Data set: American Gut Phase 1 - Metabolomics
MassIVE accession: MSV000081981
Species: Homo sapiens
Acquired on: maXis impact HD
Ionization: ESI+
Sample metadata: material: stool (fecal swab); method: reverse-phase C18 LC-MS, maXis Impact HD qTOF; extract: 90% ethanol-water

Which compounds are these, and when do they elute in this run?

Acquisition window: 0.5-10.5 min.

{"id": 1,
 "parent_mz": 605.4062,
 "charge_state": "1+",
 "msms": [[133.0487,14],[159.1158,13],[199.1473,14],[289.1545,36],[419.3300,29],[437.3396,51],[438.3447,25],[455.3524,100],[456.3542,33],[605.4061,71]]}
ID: The ion is C35H57O8+. RT 4.9 min.
Annotated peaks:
  605.4061: C35H57O8+ (precursor)
  455.3524: C30H47O3+
  437.3396: C30H45O2+
  199.1473: C15H19+
  159.1158: C12H15+
  133.0487: C5H9O4+

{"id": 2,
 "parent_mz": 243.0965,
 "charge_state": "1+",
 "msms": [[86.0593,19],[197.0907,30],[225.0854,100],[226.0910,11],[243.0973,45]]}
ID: Likely formula C10H14N2O5 ([M+H]+, ion C10H15N2O5+). Likely class: Carboxylic acids and derivatives. RT 0.5 min.
Annotated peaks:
  243.0973: C10H15N2O5+ (precursor)
  225.0854: C10H13N2O4+ (loss of H2O)
  197.0907: C9H13N2O3+ (loss of CH2O2)
  86.0593: C4H8NO+
Candidates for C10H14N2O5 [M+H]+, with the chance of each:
  O=C(O)CCC1NC(=O)C2CC(O)CN2C1=O (in silico), p=0.21
  none of these, p=0.79

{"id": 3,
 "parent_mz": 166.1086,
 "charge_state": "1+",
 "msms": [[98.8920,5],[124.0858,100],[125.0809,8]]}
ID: Likely formula C7H11N5 ([M+H]+, ion C7H12N5+). Likely class: Diazines. RT 10.1 min.
Annotated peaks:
  124.0858: C6H10N3+ (loss of CH2N2)
Candidates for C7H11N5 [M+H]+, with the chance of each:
  2-(4,6-dimethylpyrimidin-2-yl)guanidine, Cc1cc(C)nc(N=C(N)N)n1, p=0.21
  2-(2,6-dimethylpyrimidin-4-yl)guanidine, Cc1cc(N=C(N)N)nc(C)n1, p=0.08
  none of these, p=0.71

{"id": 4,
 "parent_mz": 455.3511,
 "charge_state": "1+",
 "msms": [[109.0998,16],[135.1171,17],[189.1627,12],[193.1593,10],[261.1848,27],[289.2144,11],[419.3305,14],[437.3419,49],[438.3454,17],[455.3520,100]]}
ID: The ion is C30H47O3+. Likely class: Prenol lipids. RT 5.7 min.
Annotated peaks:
  455.3520: C30H47O3+ (precursor)
  437.3419: C30H45O2+ (loss of H2O)
  419.3305: C30H43O+ (loss of 2 H2O)
  289.2144: C19H29O2+
  261.1848: C17H25O2+
  193.1593: C13H21O+
  189.1627: C14H21+
  135.1171: C10H15+

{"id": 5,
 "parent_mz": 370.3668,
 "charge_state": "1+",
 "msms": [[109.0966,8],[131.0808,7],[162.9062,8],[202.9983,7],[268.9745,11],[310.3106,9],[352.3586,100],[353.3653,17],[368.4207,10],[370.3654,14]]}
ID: Likely formula C23H47NO2 ([M+H]+, ion C23H48NO2+). RT 8.3 min.
Annotated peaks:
  370.3654: C23H48NO2+ (precursor)
  352.3586: C23H46NO+ (loss of H2O)
  310.3106: C20H40NO+ (loss of C3H8O)

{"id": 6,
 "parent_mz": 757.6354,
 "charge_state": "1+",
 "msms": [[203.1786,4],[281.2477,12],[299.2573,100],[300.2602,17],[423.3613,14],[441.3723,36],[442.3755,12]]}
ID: The ion is C48H85O6+. RT 6.7 min.
Annotated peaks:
  441.3723: C30H49O2+
  423.3613: C30H47O+
  299.2573: C18H35O3+
  281.2477: C18H33O2+
  203.1786: C15H23+

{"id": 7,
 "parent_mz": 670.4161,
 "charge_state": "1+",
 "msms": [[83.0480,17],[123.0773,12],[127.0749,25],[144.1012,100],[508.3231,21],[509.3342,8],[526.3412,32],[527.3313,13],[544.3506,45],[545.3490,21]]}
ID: The ion is C35H60NO11+. Likely class: Organooxygen compounds. RT 4.2 min.
Annotated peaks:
  545.3490: C32H49O7+
  144.1012: C7H14NO2+
  127.0749: C7H11O2+
  83.0480: C5H7O+

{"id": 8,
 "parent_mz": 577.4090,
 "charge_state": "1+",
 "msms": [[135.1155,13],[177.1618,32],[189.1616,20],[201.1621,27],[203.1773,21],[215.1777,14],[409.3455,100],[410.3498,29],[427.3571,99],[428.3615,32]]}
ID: The ion is C34H57O7+. RT 5.6 min.
Annotated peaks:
  427.3571: C29H47O2+
  409.3455: C29H45O+
  215.1777: C16H23+

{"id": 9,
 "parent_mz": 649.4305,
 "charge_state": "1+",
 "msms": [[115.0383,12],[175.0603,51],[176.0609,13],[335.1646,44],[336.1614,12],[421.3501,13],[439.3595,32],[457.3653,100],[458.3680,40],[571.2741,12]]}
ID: The ion is C37H61O9+. RT 5.4 min.
Annotated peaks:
  457.3653: C30H49O3+
  421.3501: C23H49O6+
  335.1646: C22H23O3+
  175.0603: C7H11O5+
  115.0383: C5H7O3+

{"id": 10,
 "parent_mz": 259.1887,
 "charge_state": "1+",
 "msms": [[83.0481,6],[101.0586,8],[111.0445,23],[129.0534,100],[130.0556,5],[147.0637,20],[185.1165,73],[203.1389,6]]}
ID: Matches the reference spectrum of dibutyladipate. Formula C14H26O4, ion [M+H]+, structure CCCCOC(=O)CCCCC(=O)OCCCC. Stereochemistry is not determined. RT 6.2 min.
Annotated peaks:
  185.1165: C10H17O3+ (loss of C4H10O)
  129.0534: C6H9O3+
  111.0445: C6H7O2+
  101.0586: C5H9O2+
  83.0481: C5H7O+
